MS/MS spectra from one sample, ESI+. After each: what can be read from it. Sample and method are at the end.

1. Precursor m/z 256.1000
84.0444:15[C4H6NO+] 84.9598:7 91.0542:100[C7H7+] 105.0698:63[C8H9+] 111.1170:3 117.0698:61[C9H9+] 122.0271:22[C3H8NO2S+] 129.0496:3 135.0804:18[C9H11O+] 140.0680:14 176.9384:6 204.9329:4 232.9290:12 250.9380:5
-> C12H18NO3S+; most likely C12H17NO3S as [M+H]+. No structure assigned. Observed at 1.3 min.
Chance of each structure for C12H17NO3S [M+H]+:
- NC(CSC(CCO)c1ccccc1)C(=O)O (in silico), p=0.16
- other, p=0.84

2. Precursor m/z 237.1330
55.9348:9 87.0441:100[C4H7O2+] 89.0599:16[C4H9O2+] 90.9765:4 117.0547:23[C5H9O3+] 136.0758:18 141.1503:4 169.9328:6 172.9524:5 183.9119:6 201.9235:6 203.9381:6 213.9231:34 231.9329:4
-> C10H21O6+; most likely C10H20O6 as [M+H]+. No structure assigned. Observed at 1.7 min.
Chance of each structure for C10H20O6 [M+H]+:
- 2-[2-[2-(2-hydroxyethoxy)ethoxy]ethoxy]ethyl acetate, CC(=O)OCCOCCOCCOCCO (in silico), p=0.20
- other, p=0.80

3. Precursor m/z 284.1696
70.0655:6 73.0286:17[C3H5O2+] 89.0596:16[C4H9O2+] 99.0440:100[C5H7O2+] 117.0546:17[C5H9O3+] 133.0855:4[C6H13O3+] 161.0808:15 249.1336:9[C11H21O6+ (H2O + NH3 lost)]
-> C11H26NO7+; most likely C11H22O7 as [M+NH4]+. No structure assigned. Observed at 1.3 min.
Chance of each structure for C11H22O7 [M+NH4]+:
- O=C(O)CCOCCOCCOCCOCCO (in silico), p=0.10
- O=C(CCOCCOCCOCCO)OCCO (in silico), p=0.05
- other, p=0.85

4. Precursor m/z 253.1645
59.0496:17[C3H7O+] 89.0597:100[C4H9O2+] 107.0701:4[C4H11O3+] 133.0859:38[C6H13O3+] 136.0756:45 165.0556:5 195.1227:17[C8H19O5+ (C3H6O lost)] 208.0981:17
-> C11H25O6+; most likely C11H24O6 as [M+H]+. No structure assigned. Likely class: Organooxygen compounds. Observed at 1.4 min.
Chance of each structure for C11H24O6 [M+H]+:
- CC(CO)OCCOCCOCCOCCO (in silico), p=0.12
- other, p=0.88

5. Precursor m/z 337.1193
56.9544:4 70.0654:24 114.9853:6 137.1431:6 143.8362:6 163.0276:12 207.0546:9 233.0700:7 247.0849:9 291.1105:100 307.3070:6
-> No annotation. Observed at 1.5 min.

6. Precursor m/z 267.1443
55.0183:4 73.0287:18[C3H5O2+] 89.0597:11[C4H9O2+] 96.0811:4 99.0440:100[C5H7O2+] 101.0596:8[C5H9O2+] 105.0337:10[C7H5O+] 117.0548:14[C5H9O3+] 124.0758:13 152.0706:8 161.0808:3
-> C11H23O7+; most likely C11H22O7 as [M+H]+. No structure assigned. Observed at 1.3 min.
Chance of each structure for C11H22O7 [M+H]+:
- O=C(O)CCOCCOCCOCCOCCO (in silico), p=0.04
- O=C(CCO)OCCOCCOCCOCCO (in silico), p=0.03
- O=C(CCOCCO)OCCOCCOCCO (in silico), p=0.03
- other, p=0.90

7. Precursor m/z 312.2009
70.0654:35 73.0287:7[C3H5O2+] 84.0445:16 85.0284:23[C4H5O2+] 89.0597:8[C4H9O2+] 97.0283:8[C5H5O2+] 99.0440:100[C5H7O2+] 117.0547:16[C5H9O3+] 127.0391:6[C6H7O3+] 133.0857:5[C6H13O3+] 145.0496:16[C6H9O4+] 161.0807:6[C7H13O4+] 249.1333:16[C11H21O6+ (C2H9NO lost)] 267.1441:17[C11H23O7+ (C2H7N lost)]
-> Ion formula C13H30NO7+; adduct and structure open. Likely class: Carboxylic acids and derivatives. Observed at 1.4 min.

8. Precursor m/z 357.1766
70.0654:36[C4H8N+] 84.0445:90[C4H6NO+] 86.0965:100[C5H12N+] 87.0554:5[C3H7N2O+] 119.0856:57[C9H11+] 132.1019:44[C6H14NO2+] 136.1116:4[C9H14N+] 139.0503:5[C6H7N2O2+] 181.0607:30[C8H9N2O3+] 183.1132:18[C9H15N2O2+] 209.0559:19[C9H9N2O4+] 226.0823:19[C9H12N3O4+] 246.1455:4[C10H20N3O4+] 294.1440:41[C14H20N3O4+ (CH5NO2 lost)]
-> C15H25N4O6+; most likely C15H24N4O6 as [M+H]+. No structure assigned. Observed at 1.9 min.

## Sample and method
Sample origin: Homo sapiens
Instrument: Q Exactive
Preparation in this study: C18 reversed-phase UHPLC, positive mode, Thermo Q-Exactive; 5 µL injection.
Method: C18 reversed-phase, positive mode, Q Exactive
Time: 10:00
Study: SEED - - part 1 Jan 2018
Tags: SEED, Human
Accession: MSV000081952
